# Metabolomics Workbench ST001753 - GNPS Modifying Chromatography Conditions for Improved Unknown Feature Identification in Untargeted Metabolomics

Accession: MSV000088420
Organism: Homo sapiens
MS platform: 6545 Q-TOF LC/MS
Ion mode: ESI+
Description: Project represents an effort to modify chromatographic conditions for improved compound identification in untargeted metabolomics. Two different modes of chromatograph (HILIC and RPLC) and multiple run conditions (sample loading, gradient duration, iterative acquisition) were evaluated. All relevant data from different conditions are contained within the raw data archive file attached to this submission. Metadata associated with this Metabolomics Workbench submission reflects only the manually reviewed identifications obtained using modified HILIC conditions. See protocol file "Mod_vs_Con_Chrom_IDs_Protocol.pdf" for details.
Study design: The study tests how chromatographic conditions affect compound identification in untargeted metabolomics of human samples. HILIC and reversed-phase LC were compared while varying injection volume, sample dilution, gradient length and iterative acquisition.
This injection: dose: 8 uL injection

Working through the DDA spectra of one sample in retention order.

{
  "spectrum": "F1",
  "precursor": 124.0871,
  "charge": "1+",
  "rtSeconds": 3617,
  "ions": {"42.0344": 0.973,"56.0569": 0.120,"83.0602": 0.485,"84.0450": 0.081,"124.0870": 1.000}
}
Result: The ion is C6H10N3+.
Fragment ions: 124.0870 precursor; 83.0602 C4H7N2+ loss of C2H3N; 42.0344 C2H4N+ loss of C4H6N2

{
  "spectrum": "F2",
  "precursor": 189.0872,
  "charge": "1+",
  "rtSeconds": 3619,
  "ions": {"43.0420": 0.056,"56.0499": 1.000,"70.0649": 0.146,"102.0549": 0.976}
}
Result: C7H13N2O4+; most likely C7H12N2O4 as [M+H]+. No structure assigned.
Fragment ions: 102.0549 C4H8NO2+ loss of C3H5NO2; 70.0649 C4H8N+; 56.0499 C3H6N+

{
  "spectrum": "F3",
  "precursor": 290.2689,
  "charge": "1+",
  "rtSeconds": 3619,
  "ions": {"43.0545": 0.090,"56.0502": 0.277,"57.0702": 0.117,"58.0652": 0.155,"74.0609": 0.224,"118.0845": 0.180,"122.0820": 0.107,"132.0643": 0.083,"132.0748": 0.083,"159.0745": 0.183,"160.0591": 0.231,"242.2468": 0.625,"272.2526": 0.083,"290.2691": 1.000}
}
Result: The ion is C16H36NO3+.
Fragment ions: 290.2691 precursor; 242.2468 C15H32NO+ loss of CH4O2; 74.0609 C3H8NO+; 58.0652 C3H8N+; 57.0702 C4H9+; 56.0502 C3H6N+; 43.0545 C3H7+

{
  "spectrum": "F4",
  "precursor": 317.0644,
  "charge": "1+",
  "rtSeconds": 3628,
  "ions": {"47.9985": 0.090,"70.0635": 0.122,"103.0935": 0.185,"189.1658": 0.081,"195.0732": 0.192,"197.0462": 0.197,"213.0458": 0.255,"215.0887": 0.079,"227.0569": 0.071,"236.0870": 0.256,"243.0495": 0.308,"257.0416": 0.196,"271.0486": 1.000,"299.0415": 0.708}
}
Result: No confident match or formula.

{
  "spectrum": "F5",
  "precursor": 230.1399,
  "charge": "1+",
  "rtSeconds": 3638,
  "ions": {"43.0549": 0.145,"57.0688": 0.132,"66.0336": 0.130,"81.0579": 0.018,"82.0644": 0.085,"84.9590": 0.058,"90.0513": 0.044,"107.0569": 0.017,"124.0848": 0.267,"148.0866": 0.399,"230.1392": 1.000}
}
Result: The ion is C12H16N5+.
Fragment ions: 230.1392 precursor; 148.0866 C8H10N3+ loss of C4H6N2; 82.0644 C5H8N+; 66.0336 C4H4N+; 57.0688 C4H9+; 43.0549 C3H7+

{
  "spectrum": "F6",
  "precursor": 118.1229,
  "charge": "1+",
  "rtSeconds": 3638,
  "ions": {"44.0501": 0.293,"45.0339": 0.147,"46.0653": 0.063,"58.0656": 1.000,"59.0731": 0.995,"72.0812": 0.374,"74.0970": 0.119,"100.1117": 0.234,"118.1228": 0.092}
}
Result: C6H15NO, [M+H]+: N,N-Diethylethanolamine or an isomer (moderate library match). CCN(CC)CCO. Belongs to Organic nitrogen compounds > Organonitrogen compounds.
Fragment ions: 118.1228 precursor; 100.1117 C6H14N+ loss of H2O; 74.0970 C4H12N+ loss of C2H4O; 72.0812 C4H10N+ loss of C2H6O; 58.0656 C3H8N+ loss of C3H8O; 46.0653 C2H8N+ loss of C4H8O; 45.0339 C2H5O+ loss of C4H11N; 44.0501 C2H6N+ loss of C4H10O

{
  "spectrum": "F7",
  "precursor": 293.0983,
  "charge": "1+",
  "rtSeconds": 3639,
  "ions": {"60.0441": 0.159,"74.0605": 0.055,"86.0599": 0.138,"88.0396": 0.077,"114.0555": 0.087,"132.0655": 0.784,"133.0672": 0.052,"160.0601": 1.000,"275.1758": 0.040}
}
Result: [M+H]+, C10H16N2O8, O=C(O)CN(CCN(CC(=O)O)CC(=O)O)CC(=O)O, EDTA [level 2] Isomers are not excluded. (Carboxylic acids and derivatives).
Fragment ions: 160.0601 C6H10NO4+; 132.0655 C5H10NO3+; 114.0555 C5H8NO2+; 88.0396 C3H6NO2+; 86.0599 C4H8NO+; 74.0605 C3H8NO+; 60.0441 C2H6NO+

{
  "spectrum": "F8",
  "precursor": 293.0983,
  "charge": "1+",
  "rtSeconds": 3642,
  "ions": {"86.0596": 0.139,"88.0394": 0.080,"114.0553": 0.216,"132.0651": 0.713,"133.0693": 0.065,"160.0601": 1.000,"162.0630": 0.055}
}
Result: Putatively EDTA (C10H16N2O8, [M+H]+): O=C(O)CN(CCN(CC(=O)O)CC(=O)O)CC(=O)O Regioisomers cannot be ruled out by MS2.
Fragment ions: 160.0601 C6H10NO4+; 132.0651 C5H10NO3+; 114.0553 C5H8NO2+; 88.0394 C3H6NO2+; 86.0596 C4H8NO+

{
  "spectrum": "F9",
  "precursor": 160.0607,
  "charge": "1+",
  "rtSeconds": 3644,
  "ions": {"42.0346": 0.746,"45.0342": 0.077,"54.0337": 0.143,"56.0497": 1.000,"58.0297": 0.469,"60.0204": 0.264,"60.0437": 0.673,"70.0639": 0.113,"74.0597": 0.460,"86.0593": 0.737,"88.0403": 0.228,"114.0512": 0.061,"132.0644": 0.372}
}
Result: The ion is C6H10NO4+. Class: Carboxylic acids and derivatives.
Fragment ions: 132.0644 C5H10NO3+ loss of CO; 86.0593 C4H8NO+ loss of C2H2O3; 74.0597 C3H8NO+ loss of C3H2O3; 60.0437 C2H6NO+; 56.0497 C3H6N+; 54.0337 C3H4N+; 45.0342 C2H5O+; 42.0346 C2H4N+

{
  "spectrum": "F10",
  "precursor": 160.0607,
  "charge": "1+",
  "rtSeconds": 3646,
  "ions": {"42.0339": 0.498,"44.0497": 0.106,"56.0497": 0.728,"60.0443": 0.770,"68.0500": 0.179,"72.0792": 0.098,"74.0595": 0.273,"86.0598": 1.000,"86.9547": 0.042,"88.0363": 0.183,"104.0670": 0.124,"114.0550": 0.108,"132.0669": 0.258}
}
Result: The ion is C6H10NO4+. Class: Carboxylic acids and derivatives.
Fragment ions: 114.0550 C5H8NO2+ loss of CH2O2; 86.0598 C4H8NO+ loss of C2H2O3; 74.0595 C3H8NO+ loss of C3H2O3; 68.0500 C4H6N+ loss of C2H4O4; 60.0443 C2H6NO+; 56.0497 C3H6N+; 44.0497 C2H6N+; 42.0339 C2H4N+

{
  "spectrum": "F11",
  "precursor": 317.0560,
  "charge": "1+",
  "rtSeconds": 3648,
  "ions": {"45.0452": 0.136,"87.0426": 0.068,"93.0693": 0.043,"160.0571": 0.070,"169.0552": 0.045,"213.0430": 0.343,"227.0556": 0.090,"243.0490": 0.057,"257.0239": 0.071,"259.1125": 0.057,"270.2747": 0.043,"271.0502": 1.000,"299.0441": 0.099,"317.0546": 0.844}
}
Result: No annotation.

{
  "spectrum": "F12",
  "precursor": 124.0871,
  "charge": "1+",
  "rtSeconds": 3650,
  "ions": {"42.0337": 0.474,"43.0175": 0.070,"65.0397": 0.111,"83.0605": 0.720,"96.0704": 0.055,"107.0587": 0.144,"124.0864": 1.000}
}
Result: The ion is C6H10N3+.
Fragment ions: 124.0864 precursor; 83.0605 C4H7N2+ loss of C2H3N; 42.0337 C2H4N+ loss of C4H6N2

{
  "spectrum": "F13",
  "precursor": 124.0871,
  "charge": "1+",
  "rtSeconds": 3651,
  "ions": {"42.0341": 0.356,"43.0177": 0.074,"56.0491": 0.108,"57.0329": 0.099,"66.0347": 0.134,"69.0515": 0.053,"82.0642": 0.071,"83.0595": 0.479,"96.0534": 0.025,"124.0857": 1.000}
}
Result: The ion is C6H10N3+.
Fragment ions: 124.0857 precursor; 83.0595 C4H7N2+ loss of C2H3N; 82.0642 C5H8N+ loss of CH2N2; 66.0347 C4H4N+ loss of C2H6N2; 56.0491 C3H6N+ loss of C3H4N2; 42.0341 C2H4N+ loss of C4H6N2

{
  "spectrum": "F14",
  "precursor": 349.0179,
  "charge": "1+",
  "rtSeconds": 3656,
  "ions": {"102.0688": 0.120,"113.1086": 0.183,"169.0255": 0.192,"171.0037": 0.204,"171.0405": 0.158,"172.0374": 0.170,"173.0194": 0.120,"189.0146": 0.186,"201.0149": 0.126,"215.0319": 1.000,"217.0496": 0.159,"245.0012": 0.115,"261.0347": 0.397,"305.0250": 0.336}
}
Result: No annotation.

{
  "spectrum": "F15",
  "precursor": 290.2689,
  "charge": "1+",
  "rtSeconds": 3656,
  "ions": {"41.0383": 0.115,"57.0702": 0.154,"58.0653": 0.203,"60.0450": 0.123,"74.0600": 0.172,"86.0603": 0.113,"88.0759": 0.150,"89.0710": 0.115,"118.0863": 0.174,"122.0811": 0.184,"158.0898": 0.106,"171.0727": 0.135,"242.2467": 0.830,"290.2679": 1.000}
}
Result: The ion is C16H36NO3+. Class: Organonitrogen compounds.
Possible structures for C16H36NO3 [M]+ (probability): dodecyl-hydroxy-bis(2-hydroxyethyl)azanium, CCCCCCCCCCCC[N+](O)(CCO)CCO: 0.30; other: 0.70
Fragment ions: 290.2679 precursor; 242.2467 C15H32NO+ loss of CH4O2; 122.0811 C4H12NO3+; 118.0863 C5H12NO2+; 88.0759 C4H10NO+; 86.0603 C4H8NO+; 74.0600 C3H8NO+; 60.0450 C2H6NO+; 58.0653 C3H8N+; 57.0702 C4H9+; 41.0383 C3H5+

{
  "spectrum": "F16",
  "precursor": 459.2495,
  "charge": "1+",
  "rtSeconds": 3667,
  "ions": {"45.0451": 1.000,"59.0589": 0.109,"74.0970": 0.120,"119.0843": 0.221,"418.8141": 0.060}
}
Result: No annotation.

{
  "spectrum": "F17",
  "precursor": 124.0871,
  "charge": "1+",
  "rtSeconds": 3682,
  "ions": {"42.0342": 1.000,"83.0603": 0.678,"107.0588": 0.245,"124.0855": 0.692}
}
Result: The ion is C6H10N3+.
Fragment ions: 124.0855 precursor; 83.0603 C4H7N2+ loss of C2H3N; 42.0342 C2H4N+ loss of C4H6N2

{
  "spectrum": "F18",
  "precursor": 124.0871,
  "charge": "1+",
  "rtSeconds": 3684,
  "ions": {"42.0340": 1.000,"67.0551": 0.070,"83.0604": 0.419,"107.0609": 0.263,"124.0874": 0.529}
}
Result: The ion is C6H10N3+.
Fragment ions: 124.0874 precursor; 107.0609 C6H7N2+ loss of NH3; 83.0604 C4H7N2+ loss of C2H3N; 42.0340 C2H4N+ loss of C4H6N2

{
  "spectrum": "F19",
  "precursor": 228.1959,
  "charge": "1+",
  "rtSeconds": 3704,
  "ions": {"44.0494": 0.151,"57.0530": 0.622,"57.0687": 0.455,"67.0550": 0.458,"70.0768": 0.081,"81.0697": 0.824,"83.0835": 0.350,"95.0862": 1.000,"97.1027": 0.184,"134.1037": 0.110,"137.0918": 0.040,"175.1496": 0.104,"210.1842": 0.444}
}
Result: The ion is C13H26NO2+.
Fragment ions: 210.1842 C13H24NO+ loss of H2O; 95.0862 C7H11+; 81.0697 C6H9+; 67.0550 C5H7+; 44.0494 C2H6N+

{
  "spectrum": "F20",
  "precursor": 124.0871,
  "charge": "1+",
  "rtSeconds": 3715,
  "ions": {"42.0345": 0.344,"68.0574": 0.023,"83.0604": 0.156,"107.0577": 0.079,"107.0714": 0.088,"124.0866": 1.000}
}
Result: The ion is C6H10N3+.
Fragment ions: 124.0866 precursor; 83.0604 C4H7N2+ loss of C2H3N; 42.0345 C2H4N+ loss of C4H6N2

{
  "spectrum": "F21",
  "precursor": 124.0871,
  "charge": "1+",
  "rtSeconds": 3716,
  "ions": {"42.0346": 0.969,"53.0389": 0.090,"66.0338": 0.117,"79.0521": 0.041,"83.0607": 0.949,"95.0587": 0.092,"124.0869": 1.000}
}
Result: The ion is C6H10N3+.
Fragment ions: 124.0869 precursor; 83.0607 C4H7N2+ loss of C2H3N; 66.0338 C4H4N+ loss of C2H6N2; 53.0389 C4H5+ loss of C2H5N3; 42.0346 C2H4N+ loss of C4H6N2

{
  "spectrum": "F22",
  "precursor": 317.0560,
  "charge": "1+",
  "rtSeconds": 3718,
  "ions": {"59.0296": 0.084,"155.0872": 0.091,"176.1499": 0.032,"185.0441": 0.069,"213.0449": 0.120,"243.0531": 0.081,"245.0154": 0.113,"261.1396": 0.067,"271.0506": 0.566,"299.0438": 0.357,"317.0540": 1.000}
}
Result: No annotation.

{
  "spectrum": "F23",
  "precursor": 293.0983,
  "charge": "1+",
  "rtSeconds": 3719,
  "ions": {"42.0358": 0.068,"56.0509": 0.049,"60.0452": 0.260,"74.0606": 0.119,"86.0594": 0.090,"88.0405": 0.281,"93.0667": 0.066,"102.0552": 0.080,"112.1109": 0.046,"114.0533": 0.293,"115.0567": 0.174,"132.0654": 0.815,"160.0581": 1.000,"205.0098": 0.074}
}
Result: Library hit: EDTA; C10H16N2O8; [M+H]+; OC(=O)CN(CCN(CC(=O)O)CC(=O)O)CC(=O)O.
Fragment ions: 132.0654 C5H10NO3+; 102.0552 C4H8NO2+; 86.0594 C4H8NO+; 74.0606 C3H8NO+; 60.0452 C2H6NO+

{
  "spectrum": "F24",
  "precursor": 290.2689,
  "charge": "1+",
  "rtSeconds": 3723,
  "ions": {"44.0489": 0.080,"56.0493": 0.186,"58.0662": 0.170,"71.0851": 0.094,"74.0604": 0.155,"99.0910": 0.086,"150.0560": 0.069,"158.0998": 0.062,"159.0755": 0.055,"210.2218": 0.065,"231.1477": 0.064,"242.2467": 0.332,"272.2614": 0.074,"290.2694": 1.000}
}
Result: The ion is C16H36NO3+.
Possible structures for C16H32O3 [M+NH4]+ (probability): hydroxyhexadecanoate, CCCCCCCCCCCCCCC(O)C(=O)O: 0.06; 16-hydroxypalmitic acid, O=C(O)CCCCCCCCCCCCCCCO: 0.04; other: 0.90
Fragment ions: 290.2694 precursor; 242.2467 C15H32NO+ loss of CH4O2; 210.2218 C14H28N+ loss of C2H8O3; 74.0604 C3H8NO+; 71.0851 C5H11+; 56.0493 C3H6N+; 44.0489 C2H6N+

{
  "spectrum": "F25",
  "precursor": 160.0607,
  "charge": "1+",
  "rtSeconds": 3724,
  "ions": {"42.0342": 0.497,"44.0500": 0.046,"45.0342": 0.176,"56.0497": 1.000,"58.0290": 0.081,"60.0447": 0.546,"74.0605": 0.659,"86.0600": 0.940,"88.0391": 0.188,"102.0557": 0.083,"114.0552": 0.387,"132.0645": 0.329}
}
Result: C6H10NO4+; most likely C6H9NO4 as [M+H]+. No structure assigned. Class: Carboxylic acids and derivatives.
Possible structures (probability): 2-(2-oxomorpholin-4-yl)acetic acid, O=C(O)CN1CCOC(=O)C1 as [M+H]+: 0.24; N-(2-hydroxyethyl)iminodiacetic acid, O=C(O)CN(CCO)CC(=O)O as [M+H-H2O]+: 0.23; 4-(2-hydroxyethyl)morpholine-2,5-dione, O=C1CN(CCO)C(=O)CO1 as [M+H]+: 0.07; other: 0.46
Fragment ions: 132.0645 C5H10NO3+ loss of CO; 114.0552 C5H8NO2+ loss of CH2O2; 102.0557 C4H8NO2+ loss of C2H2O2; 88.0391 C3H6NO2+ loss of C3H4O2; 86.0600 C4H8NO+ loss of C2H2O3; 74.0605 C3H8NO+ loss of C3H2O3; 60.0447 C2H6NO+; 58.0290 C2H4NO+; 56.0497 C3H6N+; 45.0342 C2H5O+; 44.0500 C2H6N+; 42.0342 C2H4N+

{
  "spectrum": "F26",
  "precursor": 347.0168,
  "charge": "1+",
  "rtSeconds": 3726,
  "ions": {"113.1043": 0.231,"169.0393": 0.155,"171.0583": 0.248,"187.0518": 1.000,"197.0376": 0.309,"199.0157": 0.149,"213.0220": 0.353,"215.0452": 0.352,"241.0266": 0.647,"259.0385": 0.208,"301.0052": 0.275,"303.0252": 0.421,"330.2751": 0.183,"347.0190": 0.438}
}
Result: Not annotated.

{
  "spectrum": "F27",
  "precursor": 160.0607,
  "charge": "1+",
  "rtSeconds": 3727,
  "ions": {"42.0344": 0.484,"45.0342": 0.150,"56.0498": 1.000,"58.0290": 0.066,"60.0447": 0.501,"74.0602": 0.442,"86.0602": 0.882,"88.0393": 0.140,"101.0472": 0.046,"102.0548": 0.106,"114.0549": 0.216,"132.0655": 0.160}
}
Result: The ion is C6H10NO4+. Class: Carboxylic acids and derivatives. Possibly formed in the source.
Fragment ions: 132.0655 C5H10NO3+ loss of CO; 114.0549 C5H8NO2+ loss of CH2O2; 102.0548 C4H8NO2+ loss of C2H2O2; 88.0393 C3H6NO2+ loss of C3H4O2; 86.0602 C4H8NO+ loss of C2H2O3; 74.0602 C3H8NO+ loss of C3H2O3; 60.0447 C2H6NO+; 58.0290 C2H4NO+; 56.0498 C3H6N+; 45.0342 C2H5O+; 42.0344 C2H4N+

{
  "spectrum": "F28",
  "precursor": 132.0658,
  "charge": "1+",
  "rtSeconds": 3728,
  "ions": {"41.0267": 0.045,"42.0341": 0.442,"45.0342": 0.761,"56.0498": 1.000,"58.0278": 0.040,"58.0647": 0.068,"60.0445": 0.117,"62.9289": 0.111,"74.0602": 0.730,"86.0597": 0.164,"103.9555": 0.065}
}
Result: The ion is C5H10NO3+. Co-elutes with F25, which gives this ion as a fragment: possibly formed in the source.
Fragment ions: 86.0597 C4H8NO+ loss of CH2O2; 74.0602 C3H8NO+ loss of C2H2O2; 60.0445 C2H6NO+ loss of C3H4O2; 58.0647 C3H8N+ loss of C2H2O3; 58.0278 C2H4NO+ loss of C3H6O2; 56.0498 C3H6N+ loss of C2H4O3; 45.0342 C2H5O+ loss of C3H5NO2; 42.0341 C2H4N+ loss of C3H6O3

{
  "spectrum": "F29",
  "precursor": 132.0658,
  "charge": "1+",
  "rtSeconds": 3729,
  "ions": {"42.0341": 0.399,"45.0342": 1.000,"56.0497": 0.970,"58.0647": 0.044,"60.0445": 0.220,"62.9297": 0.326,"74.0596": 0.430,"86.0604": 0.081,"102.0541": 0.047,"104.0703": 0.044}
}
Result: The ion is C5H10NO3+.
Fragment ions: 104.0703 C4H10NO2+ loss of CO; 102.0541 C4H8NO2+ loss of CH2O; 86.0604 C4H8NO+ loss of CH2O2; 74.0596 C3H8NO+ loss of C2H2O2; 60.0445 C2H6NO+ loss of C3H4O2; 58.0647 C3H8N+ loss of C2H2O3; 56.0497 C3H6N+ loss of C2H4O3; 45.0342 C2H5O+ loss of C3H5NO2; 42.0341 C2H4N+ loss of C3H6O3

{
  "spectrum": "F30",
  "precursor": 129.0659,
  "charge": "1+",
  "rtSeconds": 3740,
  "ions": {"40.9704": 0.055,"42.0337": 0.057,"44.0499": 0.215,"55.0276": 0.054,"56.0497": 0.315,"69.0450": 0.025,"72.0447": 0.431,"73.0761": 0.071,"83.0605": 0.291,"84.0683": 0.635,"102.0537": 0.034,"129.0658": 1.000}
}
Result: C5H9N2O2+; most likely C5H8N2O2 as [M+H]+. No structure assigned. Class: Carboxylic acids and derivatives.
Possible structures for C5H8N2O2 [M+H]+ (probability): 2-(4,5-dihydroimidazol-1-yl)acetic acid, O=C(O)CN1C=NCC1 (in silico): 0.13; 1,2,3,6-tetrahydropyrazine-5-carboxylic acid, O=C(O)C1=NCCNC1: 0.05; 3-methyl-4,5-dihydroimidazole-4-carboxylic acid, CN1C=NCC1C(=O)O: 0.04; 1-methyl-4,5-dihydroimidazole-4-carboxylic acid, CN1C=NC(C(=O)O)C1: 0.04; other: 0.74
Fragment ions: 129.0658 precursor; 83.0605 C4H7N2+ loss of CH2O2; 73.0761 C3H9N2+ loss of C2O2; 72.0447 C3H6NO+ loss of C2H3NO; 69.0450 C3H5N2+ loss of C2H4O2; 56.0497 C3H6N+ loss of C2H3NO2; 44.0499 C2H6N+ loss of C3H3NO2; 42.0337 C2H4N+ loss of C3H5NO2
